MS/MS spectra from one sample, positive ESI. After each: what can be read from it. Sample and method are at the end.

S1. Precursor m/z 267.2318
* 95.0855 43% = C7H11+
* 97.1011 12% = C7H13+
* 107.0854 7% = C8H11+
* 109.0647 8% = C7H9O+
* 109.1011 41% = C8H13+
* 111.1167 12% = C8H15+
* 113.0596 37% = C6H9O2+
* 113.0957 5% = C7H13O+
* 121.1009 8% = C9H13+
* 123.0803 12% = C8H11O+
* 123.1167 45% = C9H15+
* 127.0753 6% = C7H11O2+
* 137.0961 10% = C9H13O+
* 137.1323 85% = C10H17+
* 141.0907 10% = C8H13O2+
* 147.0439 8%
* 147.1165 8%
* 149.1324 5% = C11H17+
* 151.1115 11% = C10H15O+
* 151.1479 37% = C11H19+
* 161.1321 9%
* 163.1479 9% = C12H19+
* 165.1271 32% = C11H17O+
* 165.1634 14% = C12H21+
* 169.0857 7%
* 179.1427 31% = C12H19O+ (C5H12O lost)
* 181.1582 6% = C12H21O+ (C5H10O lost)
* 183.1376 92% = C11H19O2+ (C6H12 lost)
* 191.1790 5% = C14H23+ (C3H8O2 lost)
* 193.1582 12% = C13H21O+ (C4H10O lost)
* 197.1534 12% = C12H21O2+ (C5H10 lost)
* 211.1687 6% = C13H23O2+ (C4H8 lost)
* 221.2260 23% = C16H29+ (CH2O2 lost)
* 231.2104 22% = C17H27+ (2 H2O lost)
* 249.2208 94% = C17H29O+ (H2O lost)
* 267.2309 100% = C17H31O2+ (precursor)
Interpretation: Likely formula C17H30O2 ([M+H]+, ion C17H31O2+). (p = 0.75). RT = 22.1 min.
Chance of each structure for C17H30O2 [M+H]+: 4-dodecyl-2-methyl-2H-furan-5-one, CCCCCCCCCCCCC1=CC(C)OC1=O 22% | Capensifuranone, CCCC(C)CC(C)CC(C)C1OC(=O)C(C)=C1C 7% | 2-heptyl-4-hexyl-2H-furan-5-one, CCCCCCCC1C=C(CCCCCC)C(=O)O1 6% | not listed 65%

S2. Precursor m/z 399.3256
* 91.0542 1%
* 93.0699 1%
* 95.0855 1%
* 105.0699 1%
* 109.1013 2% = C8H13+
* 111.1167 2%
* 121.1012 1%
* 123.1167 1%
* 133.1009 2%
* 135.1167 2% = C10H15+
* 137.1324 1%
* 143.0102 1%
* 147.1166 1%
* 149.1324 2%
* 161.0959 3% = C11H13O+
* 161.1323 2%
* 163.1114 1%
* 163.1480 1%
* 173.0959 4% = C12H13O+
* 175.1114 2% = C12H15O+
* 175.1480 1%
* 189.1634 3% = C14H21+
* 199.0728 4%
* 201.1270 1%
* 217.1010 1%
* 227.1435 1%
* 245.2261 19% = C18H29+
* 269.1895 2%
* 277.1833 1%
* 295.1478 1%
* 295.1941 1%
* 299.1619 1%
* 325.2522 6% = C23H33O+ (C4H10O lost)
* 363.3040 1%
* 381.3151 53% = C27H41O+ (H2O lost)
* 399.3256 100% = C27H43O2+ (precursor)
Interpretation: Ion formula C27H43O2+; adduct and structure open. Class: Steroids and steroid derivatives. (p = 1.00). RT = 22.6 min

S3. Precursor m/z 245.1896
* 91.0542 73% = C7H7+
* 93.0704 2%
* 95.0855 4% = C7H11+
* 97.1012 4%
* 105.0334 24% = C7H5O+
* 105.0698 100% = C8H9+
* 107.0491 17% = C7H7O+
* 109.1010 5% = C8H13+
* 115.0532 2%
* 117.0697 37% = C9H9+
* 119.0854 7% = C9H11+
* 123.1165 14% = C9H15+
* 129.0696 32% = C10H9+
* 131.0852 12% = C10H11+
* 133.0645 97% = C9H9O+
* 133.1007 9% = C10H13+
* 135.0801 3%
* 135.1167 3%
* 141.0696 4%
* 143.0852 52% = C11H11+
* 145.1011 7% = C11H13+
* 147.0802 7% = C10H11O+ (C7H14 lost)
* 147.1167 6% = C11H15+ (C6H10O lost)
* 157.1009 16% = C12H13+ (C5H12O lost)
* 161.0957 21% = C11H13O+ (C6H12 lost)
* 161.1323 4% = C12H17+ (C5H8O lost)
* 167.0846 4%
* 171.1165 7% = C13H15+ (C4H10O lost)
* 175.1110 6% = C12H15O+ (C5H10 lost)
* 175.1487 4% = C13H19+ (C4H6O lost)
* 189.1264 6% = C13H17O+ (C4H8 lost)
* 189.1644 3%
* 216.0931 2%
* 217.1006 7%
* 227.1792 10% = C17H23+ (H2O lost)
* 245.1894 43% = C17H25O+ (precursor)
Interpretation: Ion formula C17H25O+; adduct and structure open. (p = 1.00). RT = 22.7 min

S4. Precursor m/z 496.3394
* 104.1070 50% = C5H14NO+
* 184.0731 100% = C5H15NO4P+
* 258.1098 2%
* 313.2728 3%
* 355.2838 1%
* 419.2542 1%
* 478.3290 10% = C24H49NO6P+ (H2O lost)
* 496.3398 23% = C24H51NO7P+ (precursor)
Interpretation: lysophosphatidylcholine; LPC 16:0; C24H50NO7P; [M+H]+. The spectrum gives chain length, not branching or attachment site. RT = 22.9 min

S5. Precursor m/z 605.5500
* 91.0542 5% = C7H7+
* 93.0698 17% = C7H9+
* 95.0855 100% = C7H11+
* 97.0648 3%
* 97.1011 51% = C7H13+
* 105.0334 3%
* 106.8992 2%
* 107.0854 17% = C8H11+
* 109.1011 70% = C8H13+
* 111.1168 23% = C8H15+
* 117.0700 3%
* 121.1010 42% = C9H13+
* 123.1167 30% = C9H15+
* 125.0958 3%
* 125.1323 4%
* 127.1125 3%
* 135.1167 41% = C10H15+
* 137.1326 11% = C10H17+
* 139.1125 4%
* 149.1323 13% = C11H17+
* 151.1478 8% = C11H19+
* 153.1275 4% = C10H17O+
* 159.1398 2%
* 163.1479 5% = C12H19+
* 164.9194 3%
* 165.1635 5% = C12H21+
* 196.1461 3%
* 220.9453 3%
* 247.2423 6% = C18H31+
* 264.0620 4%
* 265.2519 14% = C18H33O+
* 422.1893 3%
* 438.3039 2%
* 459.0070 2%
* 546.3339 4%
* 605.5488 32% = C39H73O4+ (precursor)
Interpretation: Ion formula C39H73O4+; adduct and structure open. Class: Glycerolipids. (p = 1.00). RT = 23.0 min

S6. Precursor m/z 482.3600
* 104.1070 100% = C5H14NO+
* 105.1102 7%
* 124.9997 5% = C2H6O4P+
* 181.0258 7% = C5H10O5P+
* 182.0294 1%
* 184.0731 26% = C5H15NO4P+
* 185.0766 3%
* 240.0993 9% = C8H19NO5P+
* 241.1028 4%
* 482.3568 54% = C24H53NO6P+ (precursor)
Interpretation: [M+H]+ of LPC O-16:0, C24H52NO6P; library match, given at the level the spectrum supports. Branching and the place of the chain on the backbone are not determined. Compound class: ether lysophosphatidylcholine. RT = 23.0 min

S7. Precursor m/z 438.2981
* 133.0858 1%
* 155.0102 3% = C3H8O5P+
* 266.2841 100% = C18H36N+
* 284.2947 40% = C18H38NO+
* 364.2606 12% = C18H39NO4P+ (C3H6O2 lost)
* 420.2868 19% = C21H43NO5P+ (H2O lost)
* 438.2979 19% = C21H45NO6P+ (precursor)
Interpretation: Lipid LPE O-16:1 (C21H44NO6P, [M+H]+), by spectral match. Double-bond position and branching are not determined. Belongs to ether lysophosphatidylethanolamine. RT = 23.3 min

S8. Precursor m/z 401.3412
* 91.0540 4%
* 95.0855 9% = C7H11+
* 97.0647 64% = C6H9O+
* 97.1010 5% = C7H13+
* 105.0697 4% = C8H9+
* 107.0852 4% = C8H11+
* 109.0646 63% = C7H9O+
* 109.1011 9% = C8H13+
* 111.1168 5% = C8H15+
* 123.0803 8% = C8H11O+
* 123.1168 6% = C9H15+
* 133.1010 4% = C10H13+
* 135.1166 5% = C10H15+
* 137.1321 4% = C10H17+
* 147.1165 4% = C11H15+
* 149.1323 6% = C11H17+
* 175.1479 4% = C13H19+
* 177.1271 5% = C12H17O+
* 203.1429 7% = C14H19O+
* 217.1584 4% = C15H21O+
* 229.1581 7% = C16H21O+
* 231.1742 5% = C16H23O+
* 243.1740 4% = C17H23O+
* 245.1895 4% = C17H25O+
* 253.1945 8%
* 257.1893 21% = C18H25O+
* 271.2052 22% = C19H27O+
* 283.2610 4%
* 297.2100 6%
* 299.2368 6% = C21H31O+
* 310.1349 24%
* 311.2936 4% = C20H39O2+ (C7H6 lost)
* 327.2675 23% = C23H35O+ (C4H10O lost)
* 365.3197 21% = C27H41+ (2 H2O lost)
* 383.3300 100% = C27H43O+ (H2O lost)
* 401.3407 82% = C27H45O2+ (precursor)
Interpretation: Ion formula C27H45O2+; adduct and structure open. Class: Steroids and steroid derivatives. (p = 1.00). RT = 23.8 min

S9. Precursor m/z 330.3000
* 97.1012 2% = C7H13+
* 106.0650 3% = C7H8N+
* 209.0971 2%
* 210.0994 5%
* 238.0496 4%
* 256.2625 2% = C16H34NO+ (C3H6O2 lost)
* 265.2512 3% = C18H33O+ (CH7NO2 lost)
* 282.2790 18% = C18H36NO+ (CH4O2 lost)
* 294.2792 14% = C19H36NO+ (2 H2O lost)
* 300.2897 15% = C18H38NO2+ (CH2O lost)
* 312.1015 14%
* 312.2895 26% = C19H38NO2+ (H2O lost)
* 330.3015 100% = C19H40NO3+ (precursor)
Interpretation: Likely formula C19H39NO3 ([M+H]+, ion C19H40NO3+). (p = 0.75). RT = 24.2 min

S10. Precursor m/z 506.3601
* 104.1069 40% = C5H14NO+
* 124.9996 3% = C2H6O4P+
* 181.0256 7% = C5H10O5P+
* 184.0730 15% = C5H15NO4P+
* 240.0992 12% = C8H19NO5P+
* 365.3042 3% = C23H41O3+
* 488.9468 1%
* 506.3596 100% = C26H53NO6P+ (precursor)
Interpretation: Lipid LPC O-18:2 (C26H52NO6P, [M+H]+); chains and positions are not fixed. (p = 0.92). RT = 24.5 min

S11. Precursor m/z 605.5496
* 93.0699 4% = C7H9+
* 95.0541 1%
* 95.0854 39% = C7H11+
* 97.1011 21% = C7H13+
* 106.9006 1%
* 107.0851 4% = C8H11+
* 109.1010 28% = C8H13+
* 111.1168 14% = C8H15+
* 117.0706 1%
* 121.1010 16% = C9H13+
* 123.1165 17% = C9H15+
* 125.1323 3% = C9H17+
* 135.1165 17% = C10H15+
* 137.1320 6% = C10H17+
* 149.1321 9% = C11H17+
* 151.1479 4% = C11H19+
* 153.1274 3% = C10H17O+
* 163.1474 3% = C12H19+
* 163.9634 1%
* 165.1633 3% = C12H21+
* 179.1791 1%
* 180.8953 1%
* 184.0729 2%
* 193.1962 1%
* 198.7795 1%
* 247.2417 8% = C18H31+
* 249.2572 3% = C18H33+
* 265.2522 19% = C18H33O+
* 267.2673 9% = C18H35O+
* 320.2759 1%
* 400.4420 1%
* 402.7365 1%
* 442.7371 1%
* 514.3595 1%
* 588.5924 1%
* 605.5499 100% = C39H73O4+ (precursor)
Interpretation: Likely formula C39H74O5 ([M+H-H2O]+, ion C39H73O4+). Class: Glycerolipids. (p = 0.94). RT = 24.6 min

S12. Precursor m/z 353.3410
* 91.0542 1%
* 93.0697 2%
* 95.0854 46% = C7H11+
* 97.1011 50% = C7H13+
* 99.0804 2%
* 107.0854 7% = C8H11+
* 109.1011 100% = C8H13+
* 111.1167 49% = C8H15+
* 113.0964 2%
* 121.1010 11% = C9H13+
* 123.1167 73% = C9H15+
* 125.0959 3%
* 125.1324 13% = C9H17+
* 127.1115 14% = C8H15O+
* 135.1167 12% = C10H15+
* 137.1323 43% = C10H17+
* 139.1471 2%
* 141.1268 2%
* 149.1323 28% = C11H17+
* 151.1479 50% = C11H19+
* 163.1479 9% = C12H19+
* 165.1634 12% = C12H21+
* 167.1429 3%
* 177.1633 8% = C13H21+
* 179.1792 6% = C13H23+
* 191.1791 22% = C14H23+
* 193.1948 7% = C14H25+
* 205.1952 3%
* 207.2108 3%
* 219.2108 2%
* 233.2261 4%
* 247.2414 3%
* 275.2739 2%
* 317.3193 2%
* 335.2947 2%
* 353.3397 1% = C23H45O2+ (precursor)
Interpretation: Likely formula C23H44O2 ([M+H]+, ion C23H45O2+). (p = 0.93). RT = 25.3 min

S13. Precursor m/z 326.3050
* 95.0856 4%
* 97.1012 3%
* 109.1013 3%
* 111.1168 1%
* 121.1012 3%
* 123.1165 1%
* 135.1167 2%
* 149.1324 1%
* 247.2423 3%
* 265.2531 2%
* 267.2681 100% = C18H35O+ (C2H5NO lost)
* 280.3005 2%
* 298.3104 30% = C19H40NO+ (CO lost)
* 308.2947 13% = C20H38NO+ (H2O lost)
* 308.3282 2%
* 309.2781 12% = C20H37O2+ (NH3 lost)
* 326.3055 77% = C20H40NO2+ (precursor)
Interpretation: Ion formula C20H40NO2+; adduct and structure open. (p = 1.00). RT = 25.7 min

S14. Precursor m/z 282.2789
* 93.0697 2% = C7H9+
* 95.0854 5% = C7H11+
* 96.0807 1% = C6H10N+
* 97.0650 1% = C6H9O+
* 97.1011 4% = C7H13+
* 100.0756 1% = C5H10NO+
* 107.0856 2% = C8H11+
* 109.1010 4% = C8H13+
* 111.0800 1% = C7H11O+
* 111.1166 2% = C8H15+
* 114.0910 1% = C6H12NO+
* 121.1009 3% = C9H13+
* 123.1166 1% = C9H15+
* 125.0955 1% = C8H13O+
* 128.1065 1% = C7H14NO+
* 135.1166 2% = C10H15+
* 137.1322 1% = C10H17+
* 149.1321 1% = C11H17+
* 163.1480 1%
* 177.1631 1%
* 240.2675 1% = C16H34N+ (C2H2O lost)
* 247.2408 1% = C18H31+ (H2O + NH3 lost)
* 252.2679 14% = C17H34N+ (CH2O lost)
* 254.2835 1% = C17H36N+ (CO lost)
* 264.2680 14% = C18H34N+ (H2O lost)
* 265.2523 1% = C18H33O+ (NH3 lost)
* 282.2787 100% = C18H36NO+ (precursor)
Interpretation: Ion formula C18H36NO+; adduct and structure open. (p = 1.00). RT = 25.9 min

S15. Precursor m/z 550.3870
* 104.1070 45% = C5H14NO+
* 124.9996 1%
* 184.0732 100% = C5H15NO4P+
* 258.1100 3%
* 367.3206 3%
* 532.3759 9% = C28H55NO6P+ (H2O lost)
* 550.3877 20% = C28H57NO7P+ (precursor)
Interpretation: LPC 20:1, C28H56NO7P, [M+H]+; lysophosphatidylcholine by its class-specific fragments. RT = 26.2 min

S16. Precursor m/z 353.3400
* 91.0545 4%
* 95.0855 42% = C7H11+
* 97.1011 53% = C7H13+
* 99.0801 3%
* 105.0331 3%
* 107.0854 6% = C8H11+
* 109.1011 100% = C8H13+
* 111.1167 54% = C8H15+
* 113.0961 3%
* 121.1011 11% = C9H13+
* 123.1166 77% = C9H15+
* 125.0956 5% = C8H13O+
* 125.1323 19% = C9H17+
* 127.1115 20% = C8H15O+
* 135.1166 9% = C10H15+
* 137.1323 52% = C10H17+
* 139.1478 5% = C10H19+
* 149.1322 26% = C11H17+
* 151.1479 62% = C11H19+
* 163.1480 10% = C12H19+
* 165.1637 18% = C12H21+
* 167.1438 3%
* 177.1635 11% = C13H21+
* 179.1791 9% = C13H23+
* 191.1790 33% = C14H23+
* 193.1947 14% = C14H25+
* 205.1943 5%
* 207.2101 5% = C15H27+
* 219.2109 3%
* 221.2266 3%
* 233.2251 7%
* 247.2425 3%
* 265.1404 3%
* 275.2735 7% = C20H35+ (C3H10O2 lost)
* 317.3196 7% = C23H41+ (2 H2O lost)
* 335.2907 4%
Interpretation: Likely formula C23H44O2 ([M+H]+, ion C23H45O2+). (p = 0.93). RT = 26.3 min

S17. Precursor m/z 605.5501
* 91.0538 5% = C7H7+
* 93.0698 14% = C7H9+
* 95.0854 100% = C7H11+
* 97.1011 46% = C7H13+
* 104.1073 4%
* 107.0855 14% = C8H11+
* 109.1010 61% = C8H13+
* 111.0813 4% = C7H11O+
* 111.1167 23% = C8H15+
* 117.0695 6% = C9H9+
* 121.1011 41% = C9H13+
* 123.1165 28% = C9H15+
* 135.1166 32% = C10H15+
* 137.1320 10% = C10H17+
* 138.0667 2%
* 139.1107 3%
* 149.1322 13% = C11H17+
* 151.1480 6% = C11H19+
* 153.1271 4%
* 163.1475 6% = C12H19+
* 165.1629 5% = C12H21+
* 167.9798 3%
* 177.1617 3%
* 181.1545 2%
* 215.1265 7% = C11H19O4+
* 247.2416 9% = C18H31+
* 265.2517 13% = C18H33O+
* 267.2664 5% = C18H35O+
* 318.0775 2%
* 342.0193 2%
* 434.0509 2%
* 488.2796 13%
* 494.2701 6%
* 544.1959 26%
* 557.8475 3%
* 605.5517 21% = C39H73O4+ (precursor)
Interpretation: Ion formula C39H73O4+; adduct and structure open. Class: Glycerolipids. (p = 1.00). RT = 26.4 min

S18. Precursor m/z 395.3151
* 93.0698 4% = C7H9+
* 95.0854 28% = C7H11+
* 97.1011 23% = C7H13+
* 99.0806 1% = C6H11O+
* 105.0333 3% = C7H5O+
* 107.0854 6% = C8H11+
* 109.1010 22% = C8H13+
* 111.0802 2% = C7H11O+
* 111.1167 11% = C8H15+
* 113.0956 2% = C7H13O+
* 121.1010 13% = C9H13+
* 123.0806 1% = C8H11O+
* 123.1166 14% = C9H15+
* 125.0963 2% = C8H13O+
* 125.1317 2% = C9H17+
* 127.1115 1% = C8H15O+
* 135.0801 2% = C9H11O+
* 135.1165 13% = C10H15+
* 137.1320 5% = C10H17+
* 139.1111 2% = C9H15O+
* 140.1429 3%
* 149.0593 5% = C9H9O2+
* 149.1321 7% = C11H17+
* 151.1479 3% = C11H19+
* 163.1109 3% = C11H15O+
* 163.1478 5% = C12H19+
* 191.1796 2% = C14H23+
* 193.1960 2% = C14H25+
* 237.1449 2%
* 275.2744 4% = C20H35+
* 293.2833 8% = C20H37O+
* 313.1695 2%
* 377.1637 2%
* 377.2745 1%
* 377.3432 2%
* 395.3152 100% = C24H43O4+ (precursor)
Interpretation: Best ion formula, uncertain: C24H43O4+. (p = 0.59). RT = 27.1 min

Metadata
Organism: Homo sapiens
Instrument: LTQ Orbitrap Velos
Study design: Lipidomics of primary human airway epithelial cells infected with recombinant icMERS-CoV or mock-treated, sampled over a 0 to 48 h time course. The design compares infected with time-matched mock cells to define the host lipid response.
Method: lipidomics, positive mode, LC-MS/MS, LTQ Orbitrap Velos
Extract: MPLEx chloroform/methanol, lipid phase
Time: 0 h
Material: primary human airway epithelial cells
Treatment: icMERS-CoV infection
Data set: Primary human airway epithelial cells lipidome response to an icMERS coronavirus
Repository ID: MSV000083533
